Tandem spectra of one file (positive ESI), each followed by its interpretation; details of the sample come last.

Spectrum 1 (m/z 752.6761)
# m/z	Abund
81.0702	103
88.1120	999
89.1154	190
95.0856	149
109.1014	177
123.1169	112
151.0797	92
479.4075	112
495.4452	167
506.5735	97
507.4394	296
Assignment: The ion is C46H90NO6+. Class: Glycerolipids. tR 1220 s. CE 30.
Assigned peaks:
  81.0702 = C6H9+
  95.0856 = C7H11+
  109.1014 = C8H13+
  123.1169 = C9H15+
  479.4075 = C30H55O4+
  507.4394 = C32H59O4+

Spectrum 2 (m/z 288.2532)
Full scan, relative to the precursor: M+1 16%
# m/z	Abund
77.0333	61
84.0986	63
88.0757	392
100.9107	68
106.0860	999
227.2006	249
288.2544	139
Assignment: [M+H]+ of C16H33NO3: Lauryl diethanolamide, CCCCCCCCCCCC(=O)N(CCO)CCO, or an isomer much like it. Class: Fatty Acyls. tR 1220 s. CE 30.
Assigned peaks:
  88.0757 = C4H10NO+
  106.0860 = C4H12NO2+
  227.2006 = C14H27O2+ loss of C2H7NO
  288.2544 = C16H34NO3+ precursor
Structure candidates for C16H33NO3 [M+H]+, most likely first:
  Lauryl diethanolamide, CCCCCCCCCCCC(=O)N(CCO)CCO: 16%
  none of these: 84%

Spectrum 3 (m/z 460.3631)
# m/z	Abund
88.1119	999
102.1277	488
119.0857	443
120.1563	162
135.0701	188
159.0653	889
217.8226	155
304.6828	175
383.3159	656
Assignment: The ion is C25H50NO6+. tR 1220 s. CE 30.
Assigned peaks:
  119.0857 = C9H11+
  159.0653 = C7H11O4+
  383.3159 = C23H43O4+ loss of C2H7NO2

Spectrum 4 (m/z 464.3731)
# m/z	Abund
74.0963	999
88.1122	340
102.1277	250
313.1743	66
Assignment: The ion is C28H50NO4+. tR 1222 s. CE 30.
Assigned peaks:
  74.0963 = C4H12N+
  88.1122 = C5H14N+
  102.1277 = C6H16N+

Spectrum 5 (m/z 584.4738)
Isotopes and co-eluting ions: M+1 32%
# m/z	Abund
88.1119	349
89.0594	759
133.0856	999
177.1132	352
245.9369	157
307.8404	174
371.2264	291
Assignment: The ion is C30H66NO9+. Class: Organooxygen compounds. tR 1222 s. CE 30.
Assigned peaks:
  89.0594 = C4H9O2+
  133.0856 = C6H13O3+
  371.2264 = C16H35O9+

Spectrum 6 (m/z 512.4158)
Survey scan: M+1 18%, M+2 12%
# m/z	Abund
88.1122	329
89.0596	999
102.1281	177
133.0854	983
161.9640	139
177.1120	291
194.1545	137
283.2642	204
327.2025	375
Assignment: The ion is C26H58NO8+. Class: Organooxygen compounds. tR 1222 s. CE 30.
Assigned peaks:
  89.0596 = C4H9O2+
  133.0854 = C6H13O3+
  177.1120 = C8H17O4+
  194.1545 = C12H20NO+

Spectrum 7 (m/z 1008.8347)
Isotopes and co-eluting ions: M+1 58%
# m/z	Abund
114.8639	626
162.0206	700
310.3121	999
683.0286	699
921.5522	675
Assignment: Not annotated. tR 1223 s. CE 30.

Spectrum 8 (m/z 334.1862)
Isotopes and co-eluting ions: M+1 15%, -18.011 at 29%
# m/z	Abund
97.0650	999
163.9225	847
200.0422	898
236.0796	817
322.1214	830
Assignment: Unknown. tR 1223 s. CE 30.

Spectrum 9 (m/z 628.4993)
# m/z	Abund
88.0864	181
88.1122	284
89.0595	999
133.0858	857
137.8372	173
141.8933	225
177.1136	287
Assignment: The ion is C32H70NO10+. Class: Organooxygen compounds. tR 1223 s. CE 30.
Assigned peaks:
  89.0595 = C4H9O2+
  133.0858 = C6H13O3+
  177.1136 = C11H15NO+•

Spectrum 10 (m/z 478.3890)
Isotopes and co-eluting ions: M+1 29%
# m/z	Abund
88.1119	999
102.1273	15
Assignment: The ion is C29H52NO4+. tR 1223 s. CE 30.
Assigned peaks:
  88.1119 = C5H14N+

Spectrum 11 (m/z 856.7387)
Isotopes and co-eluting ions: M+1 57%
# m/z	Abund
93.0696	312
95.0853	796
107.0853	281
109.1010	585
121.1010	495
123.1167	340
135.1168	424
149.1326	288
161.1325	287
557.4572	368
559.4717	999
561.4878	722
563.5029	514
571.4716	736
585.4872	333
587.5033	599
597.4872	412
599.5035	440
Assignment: Level 3: TG 51:5 | C54H94O6 | [M+NH4]+. tR 1223 s. CE 30.
Assigned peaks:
  93.0696 = C7H9+
  95.0853 = C7H11+
  107.0853 = C8H11+
  109.1010 = C8H13+
  121.1010 = C9H13+
  123.1167 = C9H15+
  135.1168 = C10H15+
  149.1326 = C11H17+
  161.1325 = C12H17+
  559.4717 = C36H63O4+
  561.4878 = C36H65O4+
  563.5029 = C36H67O4+
  571.4716 = C37H63O4+
  585.4872 = C38H65O4+
  587.5033 = C38H67O4+
  597.4872 = C39H65O4+
  599.5035 = C39H67O4+

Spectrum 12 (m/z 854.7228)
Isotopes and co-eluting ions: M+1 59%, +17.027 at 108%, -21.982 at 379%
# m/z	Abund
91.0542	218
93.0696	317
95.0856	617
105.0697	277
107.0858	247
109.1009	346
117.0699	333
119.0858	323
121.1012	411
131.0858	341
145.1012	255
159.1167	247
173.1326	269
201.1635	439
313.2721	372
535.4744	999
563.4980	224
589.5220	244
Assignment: The ion is C54H96NO6+. Class: Glycerolipids. tR 1223 s. CE 30.
Assigned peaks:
  91.0542 = C7H7+
  93.0696 = C7H9+
  95.0856 = C7H11+
  105.0697 = C8H9+
  107.0858 = C8H11+
  109.1009 = C8H13+
  117.0699 = C9H9+
  119.0858 = C9H11+
  121.1012 = C9H13+
  131.0858 = C10H11+
  145.1012 = C11H13+
  159.1167 = C12H15+
  173.1326 = C13H17+
  201.1635 = C15H21+
  535.4744 = C37H61NO+•
  589.5220 = C41H67NO+•

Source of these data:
Source: Caenorhabditis elegans
MS platform: Thermo Orbitrap ID-X Tribrid
Run details: material: whole worms (day 1 adults); time: day 1 adult; method: positive mode lipidomics, C18; genotype: osm-8(dr170) mutant; medium: NGM plates with OP50, 51 mM NaCl; sample source: C.Elegans tissue
Study: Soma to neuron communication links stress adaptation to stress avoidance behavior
